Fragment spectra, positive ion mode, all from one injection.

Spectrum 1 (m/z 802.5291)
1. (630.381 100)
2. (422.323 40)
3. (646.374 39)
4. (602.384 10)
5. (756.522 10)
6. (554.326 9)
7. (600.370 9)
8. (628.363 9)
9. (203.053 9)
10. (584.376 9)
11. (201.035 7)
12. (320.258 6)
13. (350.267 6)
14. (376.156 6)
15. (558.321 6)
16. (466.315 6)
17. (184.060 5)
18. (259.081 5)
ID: No confident match or formula. Retention 304 s.

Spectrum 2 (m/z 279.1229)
1. (55.054 100) = C4H7+
2. (83.049 84) = C5H7O+
3. (57.069 17) = C4H9+
4. (97.100 15) = C7H13+
5. (151.075 10) = C9H11O2+
6. (69.069 9) = C5H9+
7. (81.069 5)
8. (149.025 5)
9. (56.057 5)
10. (71.085 5) = C5H11+
11. (83.094 3)
12. (179.069 2)
13. (91.054 2)
14. (135.116 2)
ID: Ion C15H19O5+, likely [M+H]+ of C15H18O5; structure open. (p = 0.95). Retention 281 s.

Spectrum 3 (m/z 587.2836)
1. (251.161 100) = C13H24NaO3+
2. (83.049 37) = C5H7O+
3. (487.229 37)
4. (587.283 27) = C30H44NaO10+ (precursor)
5. (291.122 25) = C16H19O5+
6. (55.054 4) = C4H7+
7. (252.163 4)
8. (251.241 3)
9. (141.127 3)
10. (229.181 2)
11. (488.231 2)
ID: Ion C30H44NaO10+, likely [M+Na]+ of C30H44O10; structure open. Class: Benzodioxoles. (p = 0.98). Retention 289 s.

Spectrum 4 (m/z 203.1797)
1. (105.069 100) = C8H9+ (C7H14 lost)
2. (77.038 77) = C6H5+
3. (91.053 70) = C7H7+
4. (79.053 52) = C6H7+
5. (41.037 49)
6. (55.054 30) = C4H7+
7. (103.053 30) = C8H7+
8. (65.037 27)
9. (67.053 20)
10. (93.069 18) = C7H9+
11. (53.038 18) = C4H5+
12. (117.068 17)
13. (81.069 13) = C6H9+
14. (107.085 13) = C8H11+ (C7H12 lost)
15. (119.085 11) = C9H11+ (C6H12 lost)
16. (51.023 10) = C4H3+
17. (129.070 7)
18. (69.068 6)
ID: Ion formula C15H23+; adduct and structure open. (p = 1.00). Retention 301 s.

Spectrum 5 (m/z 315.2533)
1. (55.054 100) = C4H7+
2. (69.069 97) = C5H9+
3. (81.070 65) = C6H9+
4. (67.054 60) = C5H7+
5. (83.085 43) = C6H11+
6. (95.086 42) = C7H11+
7. (43.054 42) = C3H7+
8. (93.070 38) = C7H9+
9. (57.069 35) = C4H9+
10. (79.053 31) = C6H7+
11. (41.038 23) = C3H5+
12. (97.065 18) = C6H9O+
13. (107.085 17) = C8H11+
14. (97.100 16) = C7H13+
15. (121.101 13) = C9H13+
16. (43.018 12) = C2H3O+
17. (91.054 12) = C7H7+
18. (109.101 8) = C8H13+
ID: Ion C18H35O4+, likely [M+H]+ of C18H34O4; structure open. Class: Fatty Acyls. (p = 0.87). Retention 290 s.

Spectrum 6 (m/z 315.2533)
1. (55.054 100) = C4H7+
2. (69.069 71) = C5H9+
3. (67.053 50) = C5H7+
4. (81.069 46) = C6H9+
5. (93.069 40) = C7H9+
6. (95.085 32) = C7H11+
7. (57.069 31) = C4H9+
8. (83.085 26) = C6H11+
9. (43.054 24) = C3H7+
10. (107.084 17) = C8H11+
11. (79.053 17) = C6H7+
12. (121.101 15) = C9H13+
13. (41.038 15) = C3H5+
14. (97.065 15) = C6H9O+
15. (135.116 12) = C10H15+
16. (97.100 9) = C7H13+
17. (111.079 8) = C7H11O+
18. (109.100 8) = C8H13+
ID: Ion C18H35O4+, likely [M+H]+ of C18H34O4; structure open. Class: Fatty Acyls. (p = 0.87). Retention 293 s.

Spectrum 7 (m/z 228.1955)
1. (67.055 100) = C5H7+
2. (55.054 76) = C4H7+
3. (41.038 48) = C3H5+
4. (81.071 42) = C6H9+
5. (95.085 29) = C7H11+
6. (69.069 23) = C5H9+
7. (59.930 22)
8. (72.045 21) = C3H6NO+
9. (82.073 15)
10. (57.033 15) = C3H5O+
11. (43.054 13) = C3H7+
12. (91.991 11)
13. (167.080 10)
14. (67.098 6)
15. (59.036 6)
16. (186.019 5)
17. (65.039 4) = C5H5+
18. (72.063 3)
ID: Ion C13H26NO2+, likely [M+H]+ of C13H25NO2; structure open. (p = 0.93). Retention 298 s.
Structure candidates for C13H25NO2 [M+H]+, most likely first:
13-oxotridecanamide, NC(=O)CCCCCCCCCCCC=O (0.09)
12-oxotridecanamide, CC(=O)CCCCCCCCCCC(N)=O (0.06)
other (0.85)

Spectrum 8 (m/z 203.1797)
1. (121.100 100) = C9H13+ (C6H10 lost)
2. (203.178 67) = C15H23+ (precursor)
3. (147.116 60) = C11H15+ (C4H8 lost)
4. (105.069 52) = C8H9+ (C7H14 lost)
5. (161.131 33) = C12H17+ (C3H6 lost)
6. (119.085 30) = C9H11+ (C6H12 lost)
7. (133.101 28) = C10H13+ (C5H10 lost)
8. (95.085 26) = C7H11+
9. (107.085 25) = C8H11+ (C7H12 lost)
10. (109.100 20) = C8H13+ (C7H10 lost)
11. (93.069 16) = C7H9+
12. (81.069 14) = C6H9+
13. (69.069 10) = C5H9+
14. (57.068 10)
15. (83.084 6)
16. (146.107 4)
17. (175.147 4)
18. (145.101 3)
ID: Ion formula C15H23+; adduct and structure open. (p = 1.00). Retention 301 s.

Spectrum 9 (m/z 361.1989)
1. (273.147 100) = C17H21O3+ (C2H9NaO2 lost)
2. (361.201 45) = C19H30NaO5+ (precursor)
3. (133.061 22)
4. (182.106 14)
5. (121.097 14)
6. (91.053 12)
7. (239.142 12) = C17H19O+
8. (301.177 11) = C17H26NaO3+ (C2H4O2 lost)
9. (245.151 10) = C14H22NaO2+
10. (176.112 10)
11. (256.029 8)
12. (274.147 8)
13. (95.086 7) = C7H11+
14. (213.164 5) = C16H21+
15. (273.209 4)
16. (105.066 4)
17. (273.895 4)
18. (273.917 4)
ID: Ion formula C19H30NaO5+; adduct and structure open. (p = 0.97). Retention 303 s.

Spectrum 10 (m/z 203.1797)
1. (105.069 100) = C8H9+ (C7H14 lost)
2. (119.085 54) = C9H11+ (C6H12 lost)
3. (121.100 47) = C9H13+ (C6H10 lost)
4. (107.085 40) = C8H11+ (C7H12 lost)
5. (147.116 37) = C11H15+ (C4H8 lost)
6. (93.069 31) = C7H9+
7. (79.053 24) = C6H7+
8. (95.085 24) = C7H11+
9. (67.053 22)
10. (41.038 22) = C3H5+
11. (109.101 22) = C8H13+ (C7H10 lost)
12. (91.053 22) = C7H7+
13. (133.101 20) = C10H13+ (C5H10 lost)
14. (161.131 20) = C12H17+ (C3H6 lost)
15. (43.054 12) = C3H7+
16. (69.068 11)
17. (145.101 10) = C11H13+ (C4H10 lost)
18. (81.069 9) = C6H9+
ID: Ion formula C15H23+; adduct and structure open. (p = 1.00). Retention 301 s.

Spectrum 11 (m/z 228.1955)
1. (95.085 100) = C7H11+
2. (69.070 84) = C5H9+
3. (81.069 71) = C6H9+
4. (109.101 67) = C8H13+
5. (67.054 45) = C5H7+
6. (55.054 34) = C4H7+
7. (85.064 26) = C5H9O+
8. (41.038 22) = C3H5+
9. (57.070 19) = C4H9+
10. (123.081 18) = C8H11O+
11. (83.085 15) = C6H11+
12. (97.100 12)
13. (43.053 12) = C3H7+
14. (149.132 9) = C11H17+ (C2H9NO2 lost)
15. (110.103 8)
16. (95.116 6)
17. (69.103 5)
18. (147.114 4)
ID: Ion formula C13H26NO2+; adduct and structure open. (p = 1.00). Retention 298 s.

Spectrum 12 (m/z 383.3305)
1. (119.084 100) = C9H11+
2. (43.053 94) = C3H7+
3. (93.069 79) = C7H9+
4. (105.069 74) = C8H9+
5. (91.053 65) = C7H7+
6. (95.085 60) = C7H11+
7. (43.017 50) = C2H3O+
8. (81.068 50)
9. (71.048 41) = C4H7O+
10. (121.100 39) = C9H13+
11. (107.084 38)
12. (69.068 36)
13. (173.132 34) = C13H17+
14. (55.054 31) = C4H7+
15. (67.053 30)
16. (109.100 29) = C8H13+
17. (175.148 28) = C13H19+
18. (161.132 27) = C12H17+
ID: Ion formula C27H43O+; adduct and structure open. (p = 0.99). Retention 299 s.
Structure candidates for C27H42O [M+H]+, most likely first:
CC(C)C(=O)CCC(C)C1CCC2C3=CC=C4CCCCC4(C)C3CCC21C (0.25)
C=C1CCCCC1=CC=C1CCCC2(C)C1CCC2C(C)CCC(=O)C(C)C (0.07)
CCCC(=O)CCC(C)C1=CCC2C3CC=C4CCCCC4(C)C3CCC12C (0.06)
other (0.62)

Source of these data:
Organism or sample type: Thapsia garganica
Preparation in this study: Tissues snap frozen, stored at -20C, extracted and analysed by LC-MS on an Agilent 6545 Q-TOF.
Study: Thapsia Chemical Defense
